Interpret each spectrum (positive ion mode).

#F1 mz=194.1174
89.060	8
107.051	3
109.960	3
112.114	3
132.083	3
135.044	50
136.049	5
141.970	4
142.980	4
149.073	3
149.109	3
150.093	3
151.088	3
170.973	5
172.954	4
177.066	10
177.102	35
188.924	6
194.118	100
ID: Composition C11H16NO2+; not identified further. tR 1.3 min.

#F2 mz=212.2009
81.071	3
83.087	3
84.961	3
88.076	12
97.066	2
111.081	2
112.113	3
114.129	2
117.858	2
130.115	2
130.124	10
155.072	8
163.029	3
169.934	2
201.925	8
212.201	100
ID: Ion C13H26NO+, likely [M+H]+ of C13H25NO; structure open. tR 1.6 min.
Candidates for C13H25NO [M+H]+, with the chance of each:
- N-cyclohexyl-N,4-dimethylpentanamide, CC(C)CCC(=O)N(C)C1CCCCC1: 0.14
- not listed: 0.86

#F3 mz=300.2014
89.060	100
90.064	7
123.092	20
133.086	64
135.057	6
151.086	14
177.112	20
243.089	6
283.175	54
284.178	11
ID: Hexaethylene glycol, OCCOCCOCCOCCOCCOCCO; C12H26O7, [M+NH4]+. No standard was run. Likely class: Organooxygen compounds. tR 1.6 min.
Candidates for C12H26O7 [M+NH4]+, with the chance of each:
- Hexaethylene glycol, OCCOCCOCCOCCOCCOCCO: 0.92
- not listed: 0.08

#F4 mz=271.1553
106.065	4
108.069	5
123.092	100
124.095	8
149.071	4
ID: Ion C15H19N4O+, likely [M+H]+ of C15H18N4O; structure open. Likely class: Benzene and substituted derivatives. tR 1.6 min.
Candidates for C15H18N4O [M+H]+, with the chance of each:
- 1,3-bis(5-amino-2-methylphenyl)urea, Cc1ccc(N)cc1NC(=O)Nc1cc(N)ccc1C: 0.11
- 1,3-bis(3-amino-4-methylphenyl)urea, Cc1ccc(NC(=O)Nc2ccc(C)c(N)c2)cc1N: 0.11
- 1,3-bis(3-amino-2-methylphenyl)urea, Cc1c(N)cccc1NC(=O)Nc1cccc(N)c1C: 0.06
- 1-(3-amino-4-methylphenyl)-3-(5-amino-2-methylphenyl)urea, Cc1ccc(NC(=O)Nc2cc(N)ccc2C)cc1N: 0.04
- not listed: 0.68

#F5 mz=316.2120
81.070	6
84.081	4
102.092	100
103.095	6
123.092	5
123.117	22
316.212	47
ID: Ion C16H30NO5+, likely [M+H]+ of C16H29NO5; structure open. Likely class: Fatty Acyls. tR 1.7 min.
Candidates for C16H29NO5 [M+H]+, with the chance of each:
- COC(=O)CCC(=O)OCCN1C(C)(C)CC(O)CC1(C)C: 0.11
- CC1(C)CC(OC(=O)CCCC(=O)O)CC(C)(C)N1CCO (in silico): 0.03
- COC(=O)CCC(=O)OC1CC(C)(C)N(CCO)C(C)(C)C1 (in silico): 0.03
- not listed: 0.83

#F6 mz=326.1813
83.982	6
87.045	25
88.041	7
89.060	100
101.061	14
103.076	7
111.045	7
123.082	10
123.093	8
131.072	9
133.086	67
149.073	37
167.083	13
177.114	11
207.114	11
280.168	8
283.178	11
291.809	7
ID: Composition C13H28NO8+; not identified further. tR 1.7 min.

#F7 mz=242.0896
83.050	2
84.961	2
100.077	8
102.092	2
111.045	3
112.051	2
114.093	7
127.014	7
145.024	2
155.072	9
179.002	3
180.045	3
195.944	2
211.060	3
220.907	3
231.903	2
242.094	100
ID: Composition C11H13N3NaO2+; not identified further. Another ion of the same compound would help confirm this. tR 1.8 min.

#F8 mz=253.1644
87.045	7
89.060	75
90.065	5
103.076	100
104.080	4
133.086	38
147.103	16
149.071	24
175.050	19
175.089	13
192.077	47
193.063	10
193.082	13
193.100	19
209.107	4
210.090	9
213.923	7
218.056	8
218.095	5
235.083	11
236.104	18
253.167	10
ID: Fragments: 147.103 C7H15O3+, 103.076 C5H11O2+, 89.060 C4H9O2+, 87.045 C4H7O2+. Ion C11H25O6+, likely [M+H]+ of C11H24O6; structure open. Likely class: Organooxygen compounds. tR 1.8 min.
Candidates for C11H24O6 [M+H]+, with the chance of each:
- 2,5,8,11,14-Pentaoxahexadecan-16-ol, COCCOCCOCCOCCOCCO: 0.19
- not listed: 0.81

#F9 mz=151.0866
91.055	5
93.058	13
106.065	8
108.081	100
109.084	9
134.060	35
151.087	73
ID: Composition C8H11N2O+; not identified further. Likely class: Benzene and substituted derivatives. tR 1.8 min.

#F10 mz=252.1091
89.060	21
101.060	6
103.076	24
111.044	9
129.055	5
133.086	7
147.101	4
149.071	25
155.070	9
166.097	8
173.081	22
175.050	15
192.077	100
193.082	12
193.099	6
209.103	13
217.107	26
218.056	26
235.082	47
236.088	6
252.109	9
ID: Ion C10H14N5O3+, likely [M+H]+ of C10H13N5O3; structure open. Likely class: Benzene and substituted derivatives. tR 1.8 min.

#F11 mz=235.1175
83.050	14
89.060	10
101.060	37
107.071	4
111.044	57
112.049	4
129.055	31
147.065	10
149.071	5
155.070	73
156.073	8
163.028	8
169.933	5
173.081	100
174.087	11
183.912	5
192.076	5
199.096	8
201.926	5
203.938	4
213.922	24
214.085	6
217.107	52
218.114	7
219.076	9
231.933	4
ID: Ion C10H19O6+, likely [M+H]+ of C10H18O6; structure open. Likely class: Hydroxy acids and derivatives. tR 1.8 min.
Candidates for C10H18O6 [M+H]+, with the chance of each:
- 6-[2-(2-hydroxyethoxy)ethoxy]-6-oxohexanoic acid, O=C(O)CCCCC(=O)OCCOCCO: 0.51
- bis(2-hydroxyethyl) hexanedioate, O=C(CCCCC(=O)OCCO)OCCO: 0.18
- not listed: 0.31

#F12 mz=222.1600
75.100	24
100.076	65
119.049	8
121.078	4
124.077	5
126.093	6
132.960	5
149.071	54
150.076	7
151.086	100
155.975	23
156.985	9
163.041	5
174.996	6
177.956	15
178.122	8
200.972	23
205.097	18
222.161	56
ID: Ion C12H20N3O+, likely [M+H]+ of C12H19N3O; structure open. Likely class: Benzene and substituted derivatives. tR 1.9 min.
Candidates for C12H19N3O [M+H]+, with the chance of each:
- 3-(3-amino-4-methylphenyl)-1,1-diethylurea, CCN(CC)C(=O)Nc1ccc(C)c(N)c1: 0.12
- 3-(3-amino-2-methylphenyl)-1,1-diethylurea, CCN(CC)C(=O)Nc1cccc(N)c1C: 0.11
- 3-(5-amino-2-methylphenyl)-1,1-diethylurea, CCN(CC)C(=O)Nc1cc(N)ccc1C: 0.08
- not listed: 0.69

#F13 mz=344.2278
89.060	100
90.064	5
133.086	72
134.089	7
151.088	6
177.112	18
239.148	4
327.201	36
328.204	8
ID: heptaethylene glycol, OCCOCCOCCOCCOCCOCCOCCO; C14H30O8, [M+NH4]+. No standard was run. Likely class: Organooxygen compounds. tR 1.9 min.
Candidates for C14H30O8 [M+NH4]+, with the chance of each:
- heptaethylene glycol, OCCOCCOCCOCCOCCOCCOCCO: 0.96
- not listed: 0.04

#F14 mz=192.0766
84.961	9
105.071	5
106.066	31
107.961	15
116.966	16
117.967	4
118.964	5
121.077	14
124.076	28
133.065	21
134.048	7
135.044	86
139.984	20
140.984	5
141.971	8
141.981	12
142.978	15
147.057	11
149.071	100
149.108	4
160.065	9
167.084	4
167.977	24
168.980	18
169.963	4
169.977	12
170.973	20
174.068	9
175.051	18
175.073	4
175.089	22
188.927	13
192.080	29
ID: Ion C9H10N3O2+, likely [M+H]+ of C9H9N3O2; structure open. tR 2.0 min.

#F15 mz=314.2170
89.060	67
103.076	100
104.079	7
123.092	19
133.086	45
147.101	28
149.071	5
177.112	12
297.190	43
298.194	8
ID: Ion C13H32NO7+, likely [M+NH4]+ of C13H28O7; structure open. Likely class: Organooxygen compounds. tR 2.0 min.
Candidates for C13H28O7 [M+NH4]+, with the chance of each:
- hexaethylene glycol monomethyl ether, COCCOCCOCCOCCOCCOCCO: 0.50
- not listed: 0.50

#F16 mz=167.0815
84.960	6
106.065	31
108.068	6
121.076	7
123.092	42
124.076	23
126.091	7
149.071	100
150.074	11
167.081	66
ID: Peaks explained: 149.071 C8H9N2O+, 124.076 C7H10NO+, 123.092 C7H11N2+, 106.065 C7H8N+. Composition C8H11N2O2+; not identified further. tR 2.0 min.

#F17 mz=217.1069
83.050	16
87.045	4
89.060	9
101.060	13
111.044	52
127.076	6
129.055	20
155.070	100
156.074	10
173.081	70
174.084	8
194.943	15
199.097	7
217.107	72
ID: Composition C10H17O5+; not identified further. tR 2.0 min.

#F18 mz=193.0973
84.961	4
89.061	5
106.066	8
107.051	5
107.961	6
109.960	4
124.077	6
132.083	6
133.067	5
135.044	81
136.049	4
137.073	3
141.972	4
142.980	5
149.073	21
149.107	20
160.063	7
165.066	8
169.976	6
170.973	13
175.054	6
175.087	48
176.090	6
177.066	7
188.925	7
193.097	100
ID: Composition C10H13N2O2+; not identified further. tR 2.0 min.

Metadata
Organism: Homo sapiens
Mass spectrometer: Q Exactive
Preparation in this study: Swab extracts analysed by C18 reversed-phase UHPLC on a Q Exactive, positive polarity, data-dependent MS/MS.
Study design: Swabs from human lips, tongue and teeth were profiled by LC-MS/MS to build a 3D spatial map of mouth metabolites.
Material: mouth swab
Method: C18 RP-UHPLC, Q Exactive, positive mode
Project: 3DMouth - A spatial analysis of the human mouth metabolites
